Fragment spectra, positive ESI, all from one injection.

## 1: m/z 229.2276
57.070 = 1
60.081 = 3 <C3H10N+>
69.070 = 1
70.065 = 3 <C4H8N+>
72.081 = 1
84.081 = 1
85.065 = 3 <C5H9O+>
86.097 = 34 <C5H12N+>
102.092 = 1 <C5H12NO+>
114.091 = 5 <C6H12NO+>
116.071 = 8
170.154 = 33 <C10H20NO+ loss of C3H9N>
229.228 = 100 <C13H29N2O+ precursor>
Result: Ion formula C13H29N2O+; adduct and structure open. Elutes at 83 s.

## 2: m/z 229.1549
57.070 = 3
60.081 = 7 <C3H10N+>
69.070 = 4
70.065 = 11 <C4H8N+>
72.081 = 3
84.081 = 2
85.065 = 8 <C5H9O+>
86.097 = 96 <C5H12N+>
102.092 = 3
114.091 = 14 <C6H12NO+>
116.071 = 26 <C5H10NO2+>
135.916 = 2
139.116 = 2
170.154 = 100 <C10H20NO+ loss of CHNO2>
Result: C11H21N2O3+; most likely C11H20N2O3 as [M+H]+. No structure assigned. Elutes at 85 s.
Candidates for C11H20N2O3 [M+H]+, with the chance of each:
  Leucylproline, CC(C)CC(N)C(=O)N1CCCC1C(=O)O (7%)
  H-Ile-Pro-OH, CCC(C)C(N)C(=O)N1CCCC1C(=O)O (4%)
  none of these (89%)

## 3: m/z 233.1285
72.081 = 4 <C4H10N+>
74.060 = 6 <C3H8NO+>
84.081 = 100 <C5H10N+>
84.960 = 5
86.096 = 10 <C5H12N+>
176.938 = 4
184.076 = 26 <C12H10NO+ loss of CH7NO>
215.117 = 6
233.129 = 13 <C13H17N2O2+ precursor>
Result: Ion formula C13H17N2O2+; adduct and structure open. Elutes at 77 s.

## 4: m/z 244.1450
70.066 = 5 <C4H8N+>
72.081 = 3
84.081 = 5 <C5H10N+>
86.097 = 7 <C5H12N+>
95.060 = 100 <C5H7N2+>
105.070 = 8 <C8H9+>
112.087 = 56 <C5H10N3+>
129.102 = 2
226.134 = 13 <C14H16N3+ loss of H2O>
244.145 = 56 <C14H18N3O+ precursor>
Result: C14H18N3O+; most likely C14H17N3O as [M+H]+. No structure assigned. Class: Fatty Acyls. Elutes at 122 s.

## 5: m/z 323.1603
66.960 = 5
70.065 = 11 <C4H8N+>
72.081 = 12 <C4H10N+>
86.096 = 10 <C5H12N+>
104.002 = 5
129.102 = 8 <C6H13N2O+>
144.081 = 100 <C10H10N+>
156.079 = 6
185.108 = 9 <C12H13N2+>
241.035 = 5
276.123 = 10 <C15H18NO4+ loss of CH5NO>
287.249 = 6
288.121 = 8
305.150 = 18 <C16H21N2O4+ loss of H2O>
Result: C16H23N2O5+; most likely C16H22N2O5 as [M+H]+. No structure assigned. Elutes at 63 s.

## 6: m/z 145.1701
60.081 = 8 <C3H10N+ loss of C5H11N>
62.930 = 8
69.070 = 3
86.097 = 100 <C5H12N+ loss of C3H9N>
97.008 = 2
103.956 = 4
121.966 = 40
122.019 = 20
128.107 = 3
145.170 = 7 <C8H21N2+ precursor>
Result: Ion formula C8H21N2+; adduct and structure open. Elutes at 132 s.
Candidates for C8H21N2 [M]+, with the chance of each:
  C[N+](C)(C)CCCCCN (24%)
  none of these (76%)

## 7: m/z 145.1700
60.081 = 10 <C3H10N+ loss of C5H11N>
62.929 = 6
69.070 = 3
86.097 = 100 <C5H12N+ loss of C3H9N>
103.956 = 3
118.065 = 15
121.966 = 27
122.019 = 12
128.107 = 3
145.170 = 6 <C8H21N2+ precursor>
Result: Ion formula C8H21N2+; adduct and structure open. Class: Organonitrogen compounds. Elutes at 63 s.
Candidates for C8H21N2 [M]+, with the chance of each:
  C[N+](C)(C)CCCCCN (24%)
  none of these (76%)

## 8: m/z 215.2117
57.070 = 2
69.070 = 1 <C5H9+>
84.081 = 1
84.960 = 1
85.065 = 2
86.097 = 21 <C5H12N+>
102.091 = 1 <C5H12NO+>
114.091 = 2 <C6H12NO+>
114.128 = 27 <C7H16N+>
131.154 = 2 <C7H19N2+ loss of C5H8O>
156.138 = 1
170.154 = 13 <C10H20NO+ loss of C2H7N>
176.938 = 1
215.212 = 100 <C12H27N2O+ precursor>
Result: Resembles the [M+H]+ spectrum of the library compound (CCNCCCCCNC(C)=O, m/z 173.1648); the precursor differs by +C3H6. Ion C12H27N2O+, neutral C12H26N2O. The scaffold is a hypothesis. Elutes at 71 s.

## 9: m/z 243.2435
60.081 = 2 <C3H10N+>
69.070 = 2 <C5H9+>
70.065 = 3 <C4H8N+>
72.081 = 2 <C4H10N+>
84.081 = 3 <C5H10N+>
86.097 = 31 <C5H12N+>
99.081 = 5 <C6H11O+>
110.071 = 3
116.107 = 2 <C6H14NO+>
128.107 = 3 <C7H14NO+>
129.102 = 3 <C6H13N2O+>
130.106 = 3
184.170 = 31 <C11H22NO+ loss of C3H9N>
243.243 = 100 <C14H31N2O+ precursor>
Result: Ion formula C14H31N2O+; adduct and structure open. Elutes at 152 s.
Candidates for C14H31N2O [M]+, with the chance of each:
  CCCCCC(=O)NCCCCC[N+](C)(C)C (in silico) (12%)
  none of these (88%)

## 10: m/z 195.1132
70.065 = 10 <C4H8N+>
72.081 = 100 <C4H10N+>
108.081 = 14 <C7H10N+ loss of C3H5NO2>
110.060 = 40 <C6H8NO+ loss of C4H7NO>
122.068 = 11
124.076 = 34 <C7H10NO+ loss of C3H5NO>
125.084 = 71
126.092 = 24 <C7H12NO+ loss of C3H3NO>
132.081 = 18 <C9H10N+ loss of CH5NO2>
166.086 = 29 <C9H12NO2+ loss of CH3N>
177.102 = 16 <C10H13N2O+ loss of H2O>
178.086 = 12 <C10H12NO2+ loss of NH3>
193.097 = 21
195.113 = 94 <C10H15N2O2+ precursor>
Result: Ion formula C10H15N2O2+; adduct and structure open. Elutes at 151 s.

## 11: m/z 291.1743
61.011 = 3 <C2H5S+>
84.081 = 39 <C5H10N+>
86.097 = 3 <C5H12N+>
132.084 = 100 <C6H14NS+>
291.173 = 14 <C13H27N2O3S+ precursor>
Result: Level 3: related to the [M+H]+ ion of Met-Leu, CSCCC(N)C(=O)NC(CC(C)C)C(=O)O, with +C2H4 (+28.0313 Da). That gives C13H26N2O3S ([M+H]+). The scaffold is a hypothesis. Elutes at 130 s.

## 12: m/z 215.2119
70.065 = 2 <C4H8N+>
72.081 = 3 <C4H10N+>
84.960 = 5
85.065 = 2 <C5H9O+>
86.097 = 19 <C5H12N+>
102.970 = 2
114.091 = 3 <C6H12NO+>
114.128 = 24 <C7H16N+>
141.048 = 2
158.927 = 3
170.154 = 11 <C10H20NO+ loss of C2H7N>
176.938 = 8
204.933 = 2
215.212 = 100 <C12H27N2O+ precursor>
Result: C12H27N2O+; most likely C12H26N2O as [M+H]+. No structure assigned. Elutes at 94 s.

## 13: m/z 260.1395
84.081 = 32 <C5H10N+>
86.097 = 15 <C5H12N+>
120.081 = 8 <C8H10N+>
129.102 = 12 <C6H13N2O+>
130.086 = 7 <C6H12NO2+>
147.113 = 14
152.094 = 10 <C8H12N2O+•>
167.199 = 6
230.129 = 17 <C13H16N3O+ loss of CH2O>
242.129 = 8 <C14H16N3O+ loss of H2O>
260.139 = 100 <C14H18N3O2+ precursor>
Result: C14H18N3O2+; most likely C14H17N3O2 as [M+H]+. No structure assigned. Elutes at 104 s.

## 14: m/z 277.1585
61.011 = 4 <C2H5S+>
70.065 = 47 <C4H8N+>
84.081 = 2 <C5H10N+>
86.097 = 2 <C5H12N+>
118.069 = 100 <C5H12NS+>
277.158 = 16 <C12H25N2O3S+ precursor>
Result: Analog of Met-Leu (CSCCC(N)C(=O)NC(CC(C)C)C(=O)O); mass difference +14.0157, +CH2. That gives C12H24N2O3S ([M+H]+). Most simply one more CH2 (methylated form or homolog), position undetermined. Elutes at 127 s.

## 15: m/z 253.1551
134.060 = 15 <C8H8NO+>
140.071 = 10 <C7H10NO2+>
151.087 = 4
152.071 = 100 <C8H10NO2+>
169.097 = 7 <C8H13N2O2+ loss of C5H8O>
253.155 = 52 <C13H21N2O3+ precursor>
Result: C13H21N2O3+; most likely C13H20N2O3 as [M+H]+. No structure assigned. Class: Pyridines and derivatives. Elutes at 154 s.

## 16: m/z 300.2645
69.070 = 3 <C5H9+>
70.065 = 7 <C4H8N+>
72.081 = 2 <C4H10N+>
84.081 = 2 <C5H10N+>
86.097 = 33 <C5H12N+>
116.071 = 2 <C5H10NO2+>
123.031 = 1
128.107 = 30 <C7H14NO+>
156.102 = 4 <C8H14NO2+>
203.812 = 1
216.259 = 2
241.192 = 2 <C13H25N2O2+ loss of C3H9N>
241.282 = 1
300.264 = 100 <C16H34N3O2+ precursor>
Result: Ion formula C16H34N3O2+; adduct and structure open. Class: Carboxylic acids and derivatives. Elutes at 80 s.

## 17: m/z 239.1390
134.060 = 15 <C8H8NO+>
140.071 = 10 <C7H10NO2+ loss of C5H9NO>
151.086 = 3
152.071 = 100 <C8H10NO2+ loss of C4H9NO>
169.097 = 5 <C8H13N2O2+ loss of C4H6O>
239.139 = 52 <C12H19N2O3+ precursor>
Result: C12H19N2O3+; most likely C12H18N2O3 as [M+H]+. No structure assigned. Class: Pyridines and derivatives. Elutes at 82 s.
Candidates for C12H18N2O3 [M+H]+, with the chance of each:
  CCCC(=O)NCc1c(CO)cnc(C)c1O (in silico) (7%)
  Cc1ncc(CO)c(CNC(=O)C(C)C)c1O (5%)
  none of these (88%)

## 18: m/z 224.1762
53.074 = 3
72.081 = 8 <C4H10N+>
84.081 = 7 <C5H10N+>
88.112 = 3
93.070 = 9 <C7H9+>
109.076 = 100 <C6H9N2+>
123.045 = 4
126.102 = 42 <C6H12N3+ loss of C6H10O>
138.092 = 5 <C8H12NO+ loss of C4H10N2>
174.144 = 4
206.165 = 9 <C12H20N3+ loss of H2O>
210.086 = 4
224.176 = 91 <C12H22N3O+ precursor>
Result: C12H22N3O+; most likely C12H21N3O as [M+H]+. No structure assigned. Elutes at 112 s.

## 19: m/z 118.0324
55.055 = 1 <C4H7+ loss of HNOS>
58.066 = 12 <C3H8N+ loss of COS>
58.995 = 1 <C2H3S+ loss of C2H5NO>
59.073 = 16
72.045 = 19 <C3H6NO+ loss of CH2S>
72.081 = 12
76.022 = 2 <C2H6NS+ loss of C2H2O>
76.933 = 1
118.032 = 100 <C4H8NOS+ precursor>
Result: Ion formula C4H8NOS+; adduct and structure open. Elutes at 137 s.
Candidates, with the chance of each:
  Cysteine methyl ester, COC(=O)C(N)CS as [M+H-H2O]+ (5%)
  N-(2-sulfanylideneethyl)acetamide, CC(=O)NCC=S as [M+H]+ (4%)
  N-(2-hydroxyethylsulfanyl)acetamide, CC(=O)NSCCO as [M+H-H2O]+ (3%)
  none of these (88%)

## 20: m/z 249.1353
84.080 = 2
120.080 = 3
162.103 = 5 <C9H12N3+ loss of C3H5NO2>
164.107 = 7 <C10H14NO+ loss of C2H3N3O>
188.082 = 7 <C10H10N3O+ loss of C2H7NO>
189.102 = 14 <C11H13N2O+ loss of CH4N2O>
206.129 = 58 <C11H16N3O+ loss of HNCO>
231.113 = 2
232.108 = 100 <C12H14N3O2+ loss of NH3>
249.135 = 88 <C12H17N4O2+ precursor>
Result: Ion C12H17N4O2+; neutral C12H16N4O2, RDBE 7; structure open. Elutes at 156 s.

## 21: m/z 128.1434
57.070 = 9 <C4H9+ loss of C4H9N>
58.066 = 2 <C3H8N+ loss of C5H10>
60.081 = 13 <C3H10N+ loss of C5H8>
69.070 = 12 <C5H9+ loss of C3H9N>
72.081 = 1 <C4H10N+ loss of C4H8>
82.065 = 7
84.081 = 6 <C5H10N+ loss of C3H8>
86.060 = 1
86.097 = 1 <C5H12N+ loss of C3H6>
100.024 = 2
100.076 = 1
105.004 = 1
112.112 = 1 <C7H14N+ loss of CH4>
128.143 = 100 <C8H18N+ precursor>
Result: Ion formula C8H18N+; adduct and structure open. Elutes at 62 s.

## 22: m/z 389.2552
72.081 = 18 <C4H10N+>
99.092 = 21 <C5H11N2+>
166.086 = 6 <C9H12NO2+>
179.094 = 21 <C10H13NO2+•>
180.102 = 21 <C10H14NO2+>
193.097 = 7 <C10H13N2O2+>
194.105 = 45 <C10H14N2O2+•>
195.113 = 42 <C10H15N2O2+>
248.152 = 84 <C14H20N2O2+•>
265.179 = 91 <C14H23N3O2+•>
303.171 = 8 <C17H23N2O3+ loss of C4H10N2>
318.182 = 17 <C17H24N3O3+ loss of C4H9N>
372.228 = 34 <C21H30N3O3+ loss of NH3>
389.255 = 100 <C21H33N4O3+ precursor>
Result: Ion formula probably C21H33N4O3+. Another ion of the same compound would help confirm this. Elutes at 149 s.

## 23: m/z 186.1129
55.055 = 16 <C4H7+>
69.034 = 8 <C4H5O+>
70.066 = 3 <C4H8N+>
72.081 = 4 <C4H10N+>
83.049 = 3 <C5H7O+>
83.086 = 33 <C6H11+>
86.097 = 4
98.096 = 7 <C6H12N+ loss of C3H4O3>
125.084 = 3
126.091 = 100 <C7H12NO+ loss of C2H4O2>
129.102 = 4
138.055 = 4
154.086 = 3 <C8H12NO2+ loss of CH4O>
186.113 = 21 <C9H16NO3+ precursor>
Result: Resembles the [M+H]+ spectrum of Levetiracetam acid (CCC(C(=O)O)N1CCCC1=O, m/z 172.0968); the precursor differs by +CH2. So [M+H]+ of C9H15NO3. Most simply one more CH2 (methylated form or homolog), position undetermined. The formula is firmer than the structure. Elutes at 135 s.

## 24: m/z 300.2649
58.066 = 1
60.081 = 2 <C3H10N+>
69.070 = 3 <C5H9+>
70.065 = 2 <C4H8N+>
86.097 = 40 <C5H12N+>
112.087 = 2 <C5H10N3+>
116.071 = 3 <C5H10NO2+>
122.071 = 1
128.107 = 27 <C7H14NO+>
144.120 = 1
154.025 = 1
156.102 = 4 <C8H14NO2+>
157.134 = 2 <C8H17N2O+>
300.265 = 100 <C16H34N3O2+ precursor>
Result: Ion formula C16H34N3O2+; adduct and structure open. Class: Carboxylic acids and derivatives. Elutes at 103 s.

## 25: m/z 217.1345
70.065 = 6 <C4H8N+>
72.081 = 7 <C4H10N+>
74.024 = 5
84.081 = 7 <C5H10N+>
86.096 = 2
130.066 = 2
132.081 = 3
144.081 = 100 <C10H10N+ loss of C3H7NO>
158.118 = 5
160.076 = 21 <C10H10NO+ loss of C3H7N>
171.091 = 4 <C11H11N2+ loss of C2H6O>
173.108 = 4
217.134 = 21 <C13H17N2O+ precursor>
Result: Ion formula C13H17N2O+; adduct and structure open. Elutes at 92 s.

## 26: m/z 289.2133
70.065 = 7 <C4H8N+>
72.081 = 13 <C4H10N+>
84.081 = 8 <C5H10N+>
86.097 = 11 <C5H12N+>
110.071 = 7
112.112 = 15 <C7H14N+>
122.096 = 4 <C8H12N+>
129.102 = 4 <C6H13N2O+>
130.123 = 100 <C7H16NO+>
144.081 = 3
150.092 = 4 <C9H12NO+>
202.064 = 3
271.206 = 10
289.214 = 26 <C14H29N2O4+ precursor>
Result: C14H29N2O4+; most likely C14H28N2O4 as [M+H]+. No structure assigned. Class: Carboxylic acids and derivatives. Elutes at 133 s.

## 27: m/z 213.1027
55.055 = 2
70.065 = 21 <C4H8N+>
72.081 = 49
84.081 = 4
84.960 = 2
86.097 = 51
88.076 = 2
98.047 = 2
110.072 = 3
116.070 = 4
184.076 = 8 <C12H10NO+ loss of CH3N>
185.165 = 7
196.075 = 3 <C13H10NO+ loss of NH3>
213.102 = 100 <C13H13N2O+ precursor>
Result: Best formula C13H12N2O as [M+H]+; not identified further. Elutes at 132 s.

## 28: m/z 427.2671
70.066 = 42 <C4H8N+>
72.081 = 28 <C4H10N+>
84.081 = 21 <C5H10N+>
86.097 = 100 <C5H12N+>
110.071 = 17 <C5H8N3+>
112.087 = 11 <C5H10N3+>
115.087 = 17 <C5H11N2O+>
116.071 = 58 <C5H10NO2+>
120.081 = 18 <C8H10N+>
129.102 = 10 <C6H13N2O+>
136.076 = 15 <C8H10NO+>
157.097 = 29 <C7H13N2O2+>
199.119 = 78 <C8H15N4O2+>
427.267 = 85 <C19H35N6O5+ precursor>
Result: C19H35N6O5+; most likely C19H34N6O5 as [M+H]+. No structure assigned. Elutes at 157 s.

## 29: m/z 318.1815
86.097 = 2
132.081 = 3
147.092 = 4 <C9H11N2+>
148.099 = 2
166.086 = 2
175.087 = 3
176.094 = 6
193.097 = 28 <C10H13N2O2+>
194.105 = 100 <C10H14N2O2+•>
318.181 = 43 <C17H24N3O3+ precursor>
Result: Ion formula probably C17H24N3O3+. Elutes at 148 s.

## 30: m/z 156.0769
69.070 = 12 <C5H9+ loss of CHN3O2>
83.061 = 4
93.045 = 2
95.060 = 7 <C5H7N2+ loss of CH3NO2>
95.086 = 8
97.065 = 6
110.071 = 100 <C5H8N3+ loss of CH2O2>
110.096 = 5
111.080 = 2
126.092 = 5
138.092 = 7
139.076 = 3
156.077 = 15 <C6H10N3O2+ precursor>
Result: C6H10N3O2+; most likely C6H9N3O2 as [M+H]+. No structure assigned. Elutes at 142 s.
Candidates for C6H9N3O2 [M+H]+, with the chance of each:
  histidine, NC(Cc1c[nH]cn1)C(=O)O (12%)
  none of these (88%)

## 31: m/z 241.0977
94.065 = 2
172.076 = 5 <C11H10NO+ loss of C3H3NO>
184.076 = 9 <C12H10NO+ loss of C2H3NO>
199.087 = 3
212.071 = 26 <C13H10NO2+ loss of CH3N>
213.102 = 100 <C13H13N2O+ loss of CO>
241.097 = 14 <C14H13N2O2+ precursor>
Result: C14H13N2O2+ fits the precursor and fragments; [M+H]+ of C14H12N2O2. Structure not assigned. Elutes at 140 s.

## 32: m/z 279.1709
67.055 = 5 <C5H7+>
70.066 = 4 <C4H8N+>
81.070 = 11 <C6H9+>
84.081 = 100 <C5H10N+>
95.086 = 7
105.070 = 36 <C8H9+>
129.102 = 97 <C6H13N2O+>
130.086 = 41 <C6H12NO2+>
147.113 = 23 <C6H15N2O2+>
149.023 = 8
216.138 = 8 <C14H18NO+ loss of CH5NO2>
243.150 = 8 <C15H19N2O+ loss of 2 H2O>
261.160 = 6 <C15H21N2O2+ loss of H2O>
279.171 = 63 <C15H23N2O3+ precursor>
Result: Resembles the [M+H]+ spectrum of a known compound (NCCCCC(NC(=O)Cc1ccccc1)C(=O)O, m/z 265.1547); the precursor differs by +CH2. So [M+H]+ of C15H22N2O3. Suggests one more CH2 (methylated form or homolog). Elutes at 109 s.

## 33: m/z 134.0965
64.928 = 10
74.024 = 2
91.054 = 100 <C7H7+ loss of C2H5N>
117.070 = 19 <C9H9+ loss of NH3>
123.965 = 7
134.096 = 13 <C9H12N+ precursor>
Result: Ion formula C9H12N+; adduct and structure open. Possibly formed in the source. Elutes at 60 s.

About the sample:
Source given for the study: environmental samples
Instrument: Q Exactive
Study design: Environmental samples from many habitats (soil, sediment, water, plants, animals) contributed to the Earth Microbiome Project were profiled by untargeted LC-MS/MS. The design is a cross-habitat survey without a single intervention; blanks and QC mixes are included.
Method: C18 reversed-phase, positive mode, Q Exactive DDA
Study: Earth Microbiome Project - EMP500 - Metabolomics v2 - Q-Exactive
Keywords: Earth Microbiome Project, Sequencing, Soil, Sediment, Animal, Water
